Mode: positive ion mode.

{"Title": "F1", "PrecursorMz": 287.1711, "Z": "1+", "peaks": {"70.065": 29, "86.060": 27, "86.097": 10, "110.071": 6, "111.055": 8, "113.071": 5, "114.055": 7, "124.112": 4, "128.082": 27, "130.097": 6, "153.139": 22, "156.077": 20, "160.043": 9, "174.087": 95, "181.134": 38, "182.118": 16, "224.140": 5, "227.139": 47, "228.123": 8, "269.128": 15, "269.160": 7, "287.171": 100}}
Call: C12H23N4O4+; most likely C12H22N4O4 as [M+H]+. No structure assigned. Class: Carboxylic acids and derivatives. RT = 7.9 min.
Peak formulas, by exact mass: 70.065 C4H8N+; 86.060 C4H8NO+; 86.097 C5H12N+; 110.071 C5H8N3+; 111.055 C5H7N2O+; 113.071 C5H9N2O+; 114.055 C5H8NO2+; 124.112 C8H14N+; 128.082 C5H10N3O+; 130.097 C5H12N3O+; 153.139 C9H17N2+; 156.077 C6H10N3O2+; 174.087 C6H12N3O3+; 181.134 C10H17N2O+; 182.118 C10H16NO2+; 224.140 C11H18N3O2+; 227.139 C11H19N2O3+; 228.123 C11H18NO4+; 269.160 C12H21N4O3+; 287.171 C12H23N4O4+ (precursor)

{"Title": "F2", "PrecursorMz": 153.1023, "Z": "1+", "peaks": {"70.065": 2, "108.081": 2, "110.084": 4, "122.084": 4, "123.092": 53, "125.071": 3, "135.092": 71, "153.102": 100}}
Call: C8H13N2O+; most likely C8H12N2O as [M+H]+. No structure assigned. RT = 7.9 min.
Peak formulas, by exact mass: 123.092 C7H11N2+; 135.092 C8H11N2+; 153.102 C8H13N2O+ (precursor)
Structure candidates for C8H12N2O [M+H]+, most likely first: 2-(3,6-dimethylpyrazin-2-yl)ethanol, Cc1cnc(C)c(CCO)n1 (0.30); 2-(5,6-dimethylpyrazin-2-yl)ethanol, Cc1ncc(CCO)nc1C (0.07); Cc1cnc(CCO)c(C)n1 (in silico) (0.06); none of these (0.57)

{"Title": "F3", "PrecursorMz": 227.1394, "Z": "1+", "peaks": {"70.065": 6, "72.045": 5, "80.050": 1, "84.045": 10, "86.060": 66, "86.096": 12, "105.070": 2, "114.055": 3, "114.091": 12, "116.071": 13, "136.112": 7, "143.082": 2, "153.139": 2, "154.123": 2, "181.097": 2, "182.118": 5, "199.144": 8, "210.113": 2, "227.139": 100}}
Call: Formula C11H18N2O3, ion [M+H]+. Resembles cyclo(L-Leu-L-4-Hyp) (N1C(=O)C2CC(O)CN2C(=O)C1CC(C)C) but not peak for peak; possibly an isomer. Belongs to Organic acids and derivatives > Carboxylic acids and derivatives. May be an in-source fragment of F1. RT = 7.9 min.
Peak formulas, by exact mass: 70.065 C4H8N+; 72.045 C3H6NO+; 80.050 C5H6N+; 86.060 C4H8NO+; 86.096 C5H12N+; 114.055 C5H8NO2+; 114.091 C6H12NO+; 136.112 C9H14N+; 143.082 C6H11N2O2+; 153.139 C9H17N2+; 154.123 C9H16NO+; 182.118 C10H16NO2+; 199.144 C10H19N2O2+; 210.113 C11H16NO3+; 227.139 C11H19N2O3+ (precursor)

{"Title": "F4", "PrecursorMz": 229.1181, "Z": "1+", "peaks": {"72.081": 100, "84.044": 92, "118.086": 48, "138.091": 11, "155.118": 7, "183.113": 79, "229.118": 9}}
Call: Composition C10H17N2O4+; not identified further. Class: Carboxylic acids and derivatives. RT = 8.0 min.
Peak formulas, by exact mass: 72.081 C4H10N+; 84.044 C4H6NO+; 118.086 C5H12NO2+; 138.091 C8H12NO+; 155.118 C8H15N2O+; 183.113 C9H15N2O2+; 229.118 C10H17N2O4+ (precursor)
Structure candidates for C10H16N2O4 [M+H]+, most likely first: Pyroglutamylvaline, CC(C)C(NC(=O)C1CCC(=O)N1)C(=O)O (0.29); 3-(3,6-dioxo-5-propan-2-ylpiperazin-2-yl)propanoic acid, CC(C)C1NC(=O)C(CCC(=O)O)NC1=O (0.07); none of these (0.64)

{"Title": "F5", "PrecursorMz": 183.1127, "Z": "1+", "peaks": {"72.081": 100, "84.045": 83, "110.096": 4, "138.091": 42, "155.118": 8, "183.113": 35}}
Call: Composition C9H15N2O2+; not identified further. Class: Carboxylic acids and derivatives. May be an in-source fragment. May be an in-source fragment of F4. RT = 8.0 min.
Peak formulas, by exact mass: 72.081 C4H10N+; 84.045 C4H6NO+; 138.091 C8H12NO+; 155.118 C8H15N2O+; 183.113 C9H15N2O2+ (precursor)

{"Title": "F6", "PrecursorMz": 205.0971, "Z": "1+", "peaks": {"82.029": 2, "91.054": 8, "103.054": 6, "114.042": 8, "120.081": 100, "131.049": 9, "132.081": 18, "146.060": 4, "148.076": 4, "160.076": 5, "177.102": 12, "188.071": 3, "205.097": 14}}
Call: Composition C11H13N2O2+; not identified further. Class: Carboxylic acids and derivatives. RT = 8.0 min.
Peak formulas, by exact mass: 91.054 C7H7+; 103.054 C8H7+; 120.081 C8H10N+; 131.049 C9H7O+; 132.081 C9H10N+; 148.076 C9H10NO+; 160.076 C10H10NO+; 177.102 C10H13N2O+; 205.097 C11H13N2O2+ (precursor)

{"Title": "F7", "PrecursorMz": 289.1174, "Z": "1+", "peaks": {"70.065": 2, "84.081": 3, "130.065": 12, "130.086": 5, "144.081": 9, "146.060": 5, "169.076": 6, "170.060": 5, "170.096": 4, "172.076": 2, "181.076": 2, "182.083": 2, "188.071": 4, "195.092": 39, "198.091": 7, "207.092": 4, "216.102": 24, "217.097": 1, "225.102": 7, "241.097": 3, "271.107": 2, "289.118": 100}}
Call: C15H17N2O4+; most likely C15H16N2O4 as [M+H]+. No structure assigned. RT = 8.1 min.
Peak formulas, by exact mass: 70.065 C4H8N+; 84.081 C5H10N+; 130.065 C9H8N+; 130.086 C6H12NO2+; 144.081 C10H10N+; 146.060 C9H8NO+; 169.076 C11H9N2+; 170.060 C11H8NO+; 170.096 C12H12N+; 172.076 C11H10NO+; 181.076 C12H9N2+; 188.071 C11H10NO2+; 195.092 C13H11N2+; 198.091 C13H12NO+; 207.092 C14H11N2+; 216.102 C13H14NO2+; 225.102 C14H13N2O+; 241.097 C14H13N2O2+; 271.107 C15H15N2O3+; 289.118 C15H17N2O4+ (precursor)
Structure candidates for C15H16N2O4 [M+H]+, most likely first: Apaziquone, Cn1c(C=CCO)c(CO)c2c1C(=O)C=C(N1CC1)C2=O (0.24); none of these (0.76)

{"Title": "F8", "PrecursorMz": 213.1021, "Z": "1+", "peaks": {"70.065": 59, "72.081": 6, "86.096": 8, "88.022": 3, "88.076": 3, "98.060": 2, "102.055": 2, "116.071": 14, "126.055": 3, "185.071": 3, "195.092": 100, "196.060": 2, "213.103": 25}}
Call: C13H13N2O+; most likely C13H12N2O as [M+H]+. No structure assigned. RT = 8.1 min.
Peak formulas, by exact mass: 70.065 C4H8N+; 195.092 C13H11N2+; 213.103 C13H13N2O+ (precursor)
Structure candidates for C13H12N2O [M+H]+, most likely first: Cordysinin C, CC(O)c1nccc2c1[nH]c1ccccc12 (0.16); 2-(9H-beta-Carbolin-1-yl)ethanol, OCCc1nccc2c1[nH]c1ccccc12 (0.05); 1-(9H-pyrido[3,4-b]indol-3-yl)ethanol, CC(O)c1cc2c(cn1)[nH]c1ccccc12 (0.03); none of these (0.76)

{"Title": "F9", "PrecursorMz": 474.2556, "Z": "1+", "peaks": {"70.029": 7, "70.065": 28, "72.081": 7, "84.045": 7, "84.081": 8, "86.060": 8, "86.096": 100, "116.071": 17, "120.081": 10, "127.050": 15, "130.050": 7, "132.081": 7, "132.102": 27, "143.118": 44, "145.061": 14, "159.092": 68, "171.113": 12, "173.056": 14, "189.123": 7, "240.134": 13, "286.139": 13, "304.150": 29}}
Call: C20H36N5O8+; most likely C20H35N5O8 as [M+H]+. No structure assigned. RT = 8.1 min.
Peak formulas, by exact mass: 70.029 C3H4NO+; 70.065 C4H8N+; 72.081 C4H10N+; 84.045 C4H6NO+; 84.081 C5H10N+; 86.060 C4H8NO+; 86.096 C5H12N+; 116.071 C5H10NO2+; 120.081 C8H10N+; 127.050 C5H7N2O2+; 130.050 C5H8NO3+; 132.081 C9H10N+; 132.102 C6H14NO2+; 143.118 C7H15N2O+; 145.061 C5H9N2O3+; 159.092 C10H11N2+; 171.113 C8H15N2O2+; 173.056 C6H9N2O4+; 189.123 C8H17N2O3+; 240.134 C11H18N3O3+; 286.139 C12H20N3O5+; 304.150 C12H22N3O6+

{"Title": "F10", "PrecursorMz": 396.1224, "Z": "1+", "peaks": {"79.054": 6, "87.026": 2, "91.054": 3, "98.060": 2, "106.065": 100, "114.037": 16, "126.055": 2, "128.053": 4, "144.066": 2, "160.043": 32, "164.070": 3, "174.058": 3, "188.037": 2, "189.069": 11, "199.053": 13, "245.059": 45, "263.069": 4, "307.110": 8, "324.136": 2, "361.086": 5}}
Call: C17H22N3O6S+; most likely C17H21N3O6S as [M+H]+. No structure assigned. Class: Carboxylic acids and derivatives. RT = 8.1 min.
Peak formulas, by exact mass: 79.054 C6H7+; 106.065 C7H8N+; 114.037 C5H8NS+; 160.043 C6H10NO2S+; 245.059 C9H13N2O4S+; 263.069 C9H15N2O5S+; 307.110 C15H19N2O3S+; 361.086 C17H17N2O5S+
Structure candidates for C17H21N3O6S [M+H]+, most likely first: CC1(C)SC(C(NC(=O)C(N)c2ccccc2)C(=O)O)N(C=O)C1C(=O)O (0.18); CC1(C)SC(C(NC(=O)C(NC=O)c2ccccc2)C(=O)O)NC1C(=O)O (in silico) (0.06); none of these (0.76)

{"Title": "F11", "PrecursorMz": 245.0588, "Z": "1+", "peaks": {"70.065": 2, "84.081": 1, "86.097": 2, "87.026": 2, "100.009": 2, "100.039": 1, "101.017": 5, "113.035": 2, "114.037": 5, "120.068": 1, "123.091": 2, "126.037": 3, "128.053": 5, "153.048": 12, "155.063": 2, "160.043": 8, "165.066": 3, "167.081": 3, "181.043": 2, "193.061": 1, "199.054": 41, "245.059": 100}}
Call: Composition C9H13N2O4S+; not identified further. Class: Carboxylic acids and derivatives. RT = 8.1 min.
Peak formulas, by exact mass: 70.065 C4H8N+; 87.026 C4H7S+; 101.017 C3H5N2S+; 114.037 C5H8NS+; 123.091 C7H11N2+; 126.037 C6H8NS+; 128.053 C6H10NS+; 153.048 C7H9N2S+; 155.063 C7H11N2S+; 160.043 C6H10NO2S+; 165.066 C8H9N2O2+; 167.081 C8H11N2O2+; 181.043 C8H9N2OS+; 199.054 C8H11N2O2S+; 245.059 C9H13N2O4S+ (precursor)

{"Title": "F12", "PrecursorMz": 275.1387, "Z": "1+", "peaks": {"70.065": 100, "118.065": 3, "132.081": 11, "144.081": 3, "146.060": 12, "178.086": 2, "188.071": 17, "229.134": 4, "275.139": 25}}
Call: C15H19N2O3+; most likely C15H18N2O3 as [M+H]+. No structure assigned. RT = 8.1 min.
Peak formulas, by exact mass: 70.065 C4H8N+; 132.081 C9H10N+; 146.060 C9H8NO+; 188.071 C11H10NO2+; 275.139 C15H19N2O3+ (precursor)

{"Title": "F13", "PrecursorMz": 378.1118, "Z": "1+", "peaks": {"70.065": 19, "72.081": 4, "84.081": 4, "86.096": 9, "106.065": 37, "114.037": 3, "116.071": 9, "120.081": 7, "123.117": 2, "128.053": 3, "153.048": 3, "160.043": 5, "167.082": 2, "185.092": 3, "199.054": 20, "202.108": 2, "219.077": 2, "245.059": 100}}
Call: Composition C17H20N3O5S+; not identified further. This ion alone may not settle the call. RT = 8.1 min.
Peak formulas, by exact mass: 70.065 C4H8N+; 72.081 C4H10N+; 84.081 C5H10N+; 86.096 C5H12N+; 106.065 C7H8N+; 116.071 C5H10NO2+; 120.081 C8H10N+; 160.043 C6H10NO2S+; 245.059 C9H13N2O4S+

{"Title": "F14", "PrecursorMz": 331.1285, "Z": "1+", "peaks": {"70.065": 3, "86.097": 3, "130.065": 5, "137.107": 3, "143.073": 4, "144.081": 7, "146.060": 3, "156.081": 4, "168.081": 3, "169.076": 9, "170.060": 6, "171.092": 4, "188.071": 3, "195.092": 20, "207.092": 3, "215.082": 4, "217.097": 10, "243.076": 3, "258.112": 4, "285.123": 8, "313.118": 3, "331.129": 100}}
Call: Composition C17H19N2O5+; not identified further. RT = 8.1 min.
Peak formulas, by exact mass: 70.065 C4H8N+; 86.097 C5H12N+; 130.065 C9H8N+; 137.107 C8H13N2+; 143.073 C10H9N+•; 144.081 C10H10N+; 146.060 C9H8NO+; 156.081 C11H10N+; 168.081 C12H10N+; 169.076 C11H9N2+; 170.060 C11H8NO+; 171.092 C11H11N2+; 188.071 C11H10NO2+; 195.092 C13H11N2+; 207.092 C14H11N2+; 215.082 C12H11N2O2+; 217.097 C12H13N2O2+; 243.076 C13H11N2O3+; 258.112 C15H16NO3+; 285.123 C16H17N2O3+; 313.118 C17H17N2O4+; 331.129 C17H19N2O5+ (precursor)

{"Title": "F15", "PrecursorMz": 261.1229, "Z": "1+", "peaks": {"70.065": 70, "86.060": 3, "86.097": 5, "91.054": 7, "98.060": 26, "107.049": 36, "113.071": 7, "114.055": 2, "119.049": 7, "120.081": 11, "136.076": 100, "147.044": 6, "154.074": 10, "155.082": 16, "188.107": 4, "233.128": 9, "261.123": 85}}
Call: [M+H]+, C14H16N2O3, O=C1C(Cc2ccc(O)cc2)N=C(O)C2CCCN12, cyclo(tyrosyl-prolyl) [level 2]. Compound class: Organic acids and derivatives / Carboxylic acids and derivatives. RT = 8.2 min.
Peak formulas, by exact mass: 70.065 C4H8N+ pyrrolinium (proline/pyrrolidine immonium); 98.060 C5H8NO+; 107.049 C7H7O+ hydroxybenzyl; 113.071 C5H9N2O+; 119.049 C8H7O+; 136.076 C8H10NO+ tyrosine immonium; 147.044 C9H7O2+; 155.082 C7H11N2O2+; 188.107 C12H14NO+; 233.128 C13H17N2O2+; 261.123 C14H17N2O3+ (precursor)

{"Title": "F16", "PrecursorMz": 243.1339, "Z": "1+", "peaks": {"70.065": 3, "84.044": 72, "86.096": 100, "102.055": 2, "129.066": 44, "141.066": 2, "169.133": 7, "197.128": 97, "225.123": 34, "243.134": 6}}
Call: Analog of Pyroglutamylvaline (CC(C)C(NC(=O)C1CCC(=O)N1)C(=O)O); mass difference +14.0157, +CH2. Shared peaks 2, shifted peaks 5. Likely C11H18N2O4, observed as [M+H]+. The formula is firmer than the structure. RT = 8.2 min.
Peak formulas, by exact mass: 70.065 C4H8N+; 84.044 C4H6NO+; 86.096 C5H12N+; 129.066 C5H9N2O2+; 169.133 C9H17N2O+; 197.128 C10H17N2O2+; 225.123 C11H17N2O3+; 243.134 C11H19N2O4+ (precursor)

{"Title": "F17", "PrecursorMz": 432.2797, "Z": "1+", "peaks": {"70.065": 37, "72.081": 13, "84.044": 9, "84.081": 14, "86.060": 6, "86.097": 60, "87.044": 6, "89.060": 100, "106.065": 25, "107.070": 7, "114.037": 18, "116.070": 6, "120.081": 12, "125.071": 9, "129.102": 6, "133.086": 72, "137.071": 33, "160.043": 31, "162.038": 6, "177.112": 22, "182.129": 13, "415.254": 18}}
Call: Composition C18H42NO10+; not identified further. Class: Organooxygen compounds. RT = 8.2 min.
Peak formulas, by exact mass: 87.044 C4H7O2+; 89.060 C4H9O2+; 133.086 C6H13O3+; 177.112 C8H17O4+; 415.254 C18H39O10+

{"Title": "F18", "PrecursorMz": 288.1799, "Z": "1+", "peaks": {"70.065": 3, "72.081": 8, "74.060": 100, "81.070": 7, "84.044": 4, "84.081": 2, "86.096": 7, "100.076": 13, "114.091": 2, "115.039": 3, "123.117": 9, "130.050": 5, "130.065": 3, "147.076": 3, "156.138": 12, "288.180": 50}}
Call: C14H26NO5+; most likely C14H25NO5 as [M+H]+. No structure assigned. RT = 8.2 min.
Peak formulas, by exact mass: 72.081 C4H10N+; 74.060 C3H8NO+; 81.070 C6H9+; 86.096 C5H12N+; 100.076 C5H10NO+; 123.117 C9H15+; 130.050 C5H8NO3+; 156.138 C9H18NO+; 288.180 C14H26NO5+ (precursor)
Structure candidates for C14H25NO5 [M+H]+, most likely first: COC(=O)CCC(=O)OC1CC(C)(C)N(O)C(C)(C)C1 (0.16); CC1(C)CC(OC(=O)CCCC(=O)O)CC(C)(C)N1O (in silico) (0.11); CC(CC(=O)O)C(=O)OC1CC(C)(C)N(O)C(C)(C)C1 (0.04); none of these (0.69)

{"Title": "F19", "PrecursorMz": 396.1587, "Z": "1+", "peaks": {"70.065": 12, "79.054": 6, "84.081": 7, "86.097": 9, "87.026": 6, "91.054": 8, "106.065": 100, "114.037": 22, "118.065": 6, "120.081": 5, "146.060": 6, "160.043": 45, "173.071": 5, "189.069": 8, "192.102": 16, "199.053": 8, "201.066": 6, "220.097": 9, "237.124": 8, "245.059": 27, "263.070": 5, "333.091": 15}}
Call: C18H26N3O5S+; most likely C18H25N3O5S as [M+H]+. No structure assigned. Class: Carboxylic acids and derivatives. RT = 8.3 min.
Peak formulas, by exact mass: 70.065 C4H8N+; 79.054 C6H7+; 84.081 C5H10N+; 86.097 C5H12N+; 87.026 C4H7S+; 91.054 C7H7+; 106.065 C7H8N+; 114.037 C5H8NS+; 118.065 C8H8N+; 120.081 C8H10N+; 146.060 C9H8NO+; 160.043 C6H10NO2S+; 173.071 C10H9N2O+; 192.102 C11H14NO2+; 201.066 C11H9N2O2+; 220.097 C12H14NO3+; 237.124 C12H17N2O3+; 245.059 C9H13N2O4S+; 263.070 C9H15N2O5S+; 333.091 C16H17N2O4S+
Structure candidates for C18H25N3O5S [M+H]+, most likely first: CCOC(=O)C(NC(=O)C(N)c1ccccc1)C1NC(C(=O)O)C(C)(C)S1 (in silico) (0.22); none of these (0.78)

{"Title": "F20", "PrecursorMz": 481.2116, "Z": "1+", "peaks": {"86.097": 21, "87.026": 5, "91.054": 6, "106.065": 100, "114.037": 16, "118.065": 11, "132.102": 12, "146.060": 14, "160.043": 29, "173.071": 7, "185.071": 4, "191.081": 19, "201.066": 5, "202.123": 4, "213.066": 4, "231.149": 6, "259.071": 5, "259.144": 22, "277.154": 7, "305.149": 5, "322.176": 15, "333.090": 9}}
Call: C22H33N4O6S+; most likely C22H32N4O6S as [M+H]+. No structure assigned. RT = 8.3 min.
Peak formulas, by exact mass: 86.097 C5H12N+; 87.026 C4H7S+; 91.054 C7H7+; 106.065 C7H8N+; 114.037 C5H8NS+; 118.065 C8H8N+; 132.102 C6H14NO2+; 146.060 C9H8NO+; 160.043 C6H10NO2S+; 173.071 C10H9N2O+; 191.081 C10H11N2O2+; 202.123 C13H16NO+; 231.149 C14H19N2O+; 259.144 C15H19N2O2+; 277.154 C15H21N2O3+; 305.149 C16H21N2O4+; 322.176 C16H24N3O4+; 333.090 C16H17N2O4S+
Structure candidates, most likely first: CC(C)CC(NC(=O)C(NC(=O)C(N)c1ccccc1)C1NC(C(=O)O)C(C)(C)S1)C(=O)O as [M+H]+ (in silico) (0.14); Pivampicillin, CC(C)(C)C(=O)OCOC(=O)C1N2C(=O)C(NC(=O)C(N)c3ccccc3)C2SC1(C)C as [M+NH4]+ (0.05); none of these (0.81)

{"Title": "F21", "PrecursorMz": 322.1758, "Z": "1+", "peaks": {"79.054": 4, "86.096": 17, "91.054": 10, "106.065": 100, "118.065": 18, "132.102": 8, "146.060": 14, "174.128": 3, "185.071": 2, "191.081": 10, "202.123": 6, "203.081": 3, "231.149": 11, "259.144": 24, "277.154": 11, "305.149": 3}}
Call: C16H24N3O4+; most likely C16H23N3O4 as [M+H]+. No structure assigned. RT = 8.3 min.
Peak formulas, by exact mass: 79.054 C6H7+; 86.096 C5H12N+; 91.054 C7H7+; 106.065 C7H8N+; 118.065 C8H8N+; 132.102 C6H14NO2+; 146.060 C9H8NO+; 191.081 C10H11N2O2+; 202.123 C13H16NO+; 231.149 C14H19N2O+; 259.144 C15H19N2O2+; 277.154 C15H21N2O3+
Structure candidates for C16H23N3O4 [M+H]+, most likely first: CC(C)CC(NC(=O)CNC(=O)C(N)c1ccccc1)C(=O)O (in silico) (0.21); none of these (0.79)

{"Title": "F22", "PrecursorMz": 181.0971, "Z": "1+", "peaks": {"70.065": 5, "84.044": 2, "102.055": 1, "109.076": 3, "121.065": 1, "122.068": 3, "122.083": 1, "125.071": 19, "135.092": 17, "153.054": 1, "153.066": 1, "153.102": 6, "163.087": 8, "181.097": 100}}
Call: Composition C9H13N2O2+; not identified further. RT = 8.3 min.
Peak formulas, by exact mass: 70.065 C4H8N+; 84.044 C4H6NO+; 109.076 C6H9N2+; 121.065 C8H9O+; 125.071 C6H9N2O+; 135.092 C8H11N2+; 153.102 C8H13N2O+; 163.087 C9H11N2O+; 181.097 C9H13N2O2+ (precursor)

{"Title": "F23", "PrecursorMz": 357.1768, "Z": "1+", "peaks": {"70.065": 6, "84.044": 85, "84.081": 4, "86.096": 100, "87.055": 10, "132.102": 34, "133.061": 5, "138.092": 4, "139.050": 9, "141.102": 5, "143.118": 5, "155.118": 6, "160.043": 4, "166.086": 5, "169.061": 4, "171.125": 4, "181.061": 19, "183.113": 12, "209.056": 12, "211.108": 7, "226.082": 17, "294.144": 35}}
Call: C15H25N4O6+; most likely C15H24N4O6 as [M+H]+. No structure assigned. RT = 8.3 min.
Peak formulas, by exact mass: 70.065 C4H8N+; 84.044 C4H6NO+; 84.081 C5H10N+; 86.096 C5H12N+; 87.055 C3H7N2O+; 132.102 C6H14NO2+; 133.061 C4H9N2O3+; 139.050 C6H7N2O2+; 141.102 C7H13N2O+; 143.118 C7H15N2O+; 155.118 C8H15N2O+; 166.086 C9H12NO2+; 169.061 C7H9N2O3+; 181.061 C8H9N2O3+; 183.113 C9H15N2O2+; 209.056 C9H9N2O4+; 211.108 C10H15N2O3+; 226.082 C9H12N3O4+; 294.144 C14H20N3O4+

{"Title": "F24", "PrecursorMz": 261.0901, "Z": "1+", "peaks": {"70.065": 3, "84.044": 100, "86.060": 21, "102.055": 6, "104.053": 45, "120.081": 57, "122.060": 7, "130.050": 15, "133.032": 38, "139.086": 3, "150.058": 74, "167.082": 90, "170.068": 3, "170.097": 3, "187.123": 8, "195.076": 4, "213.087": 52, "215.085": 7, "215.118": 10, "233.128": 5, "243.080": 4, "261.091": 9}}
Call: Formula C10H16N2O4S, ion [M+H]+. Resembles PyroGlu-Met (O=C(O)C(CCSC)NC(=O)C1CCC(=O)N1) but not peak for peak; possibly an isomer. Compound class: Carboxylic acids and derivatives. RT = 8.3 min.
Peak formulas, by exact mass: 84.044 C4H6NO+; 102.055 C4H8NO2+; 104.053 C4H10NS+; 120.081 C8H10N+; 122.060 C7H8NO+; 130.050 C5H8NO3+; 133.032 C5H9O2S+; 139.086 C7H11N2O+; 150.058 C5H12NO2S+; 167.082 C8H11N2O2+; 195.076 C9H11N2O3+; 213.087 C9H13N2O4+; 215.085 C9H15N2O2S+; 243.080 C10H15N2O3S+; 261.091 C10H17N2O4S+ (precursor)

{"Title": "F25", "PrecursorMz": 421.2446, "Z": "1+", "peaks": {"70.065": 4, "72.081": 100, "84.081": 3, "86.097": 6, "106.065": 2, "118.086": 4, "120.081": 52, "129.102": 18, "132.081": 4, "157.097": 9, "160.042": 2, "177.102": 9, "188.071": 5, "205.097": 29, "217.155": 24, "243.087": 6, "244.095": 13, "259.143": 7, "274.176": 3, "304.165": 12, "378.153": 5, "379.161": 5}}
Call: C21H33N4O5+; most likely C21H32N4O5 as [M+H]+. No structure assigned. Class: Polypeptides. RT = 8.3 min.
Peak formulas, by exact mass: 70.065 C4H8N+; 72.081 C4H10N+; 86.097 C5H12N+; 118.086 C5H12NO2+; 120.081 C8H10N+; 129.102 C6H13N2O+; 157.097 C7H13N2O2+; 177.102 C10H13N2O+; 188.071 C11H10NO2+; 205.097 C11H13N2O2+; 217.155 C10H21N2O3+; 244.095 C12H12N4O2+•; 259.143 C15H19N2O2+; 304.165 C16H22N3O3+
Structure candidates for C21H32N4O5 [M+H]+, most likely first: CC(C)C(NC(=O)C(NC(=O)CNC(=O)C(N)Cc1ccccc1)C(C)C)C(=O)O (in silico) (0.19); none of these (0.81)

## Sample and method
Species: Ampelomyces
Acquired on: Q Exactive
Preparation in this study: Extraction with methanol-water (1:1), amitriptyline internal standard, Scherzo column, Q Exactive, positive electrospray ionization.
Extract: methanol-water (1:1)
Method: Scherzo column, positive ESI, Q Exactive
Material: fungal Filtrate
Study: Tomato Endophyte Positive Mode
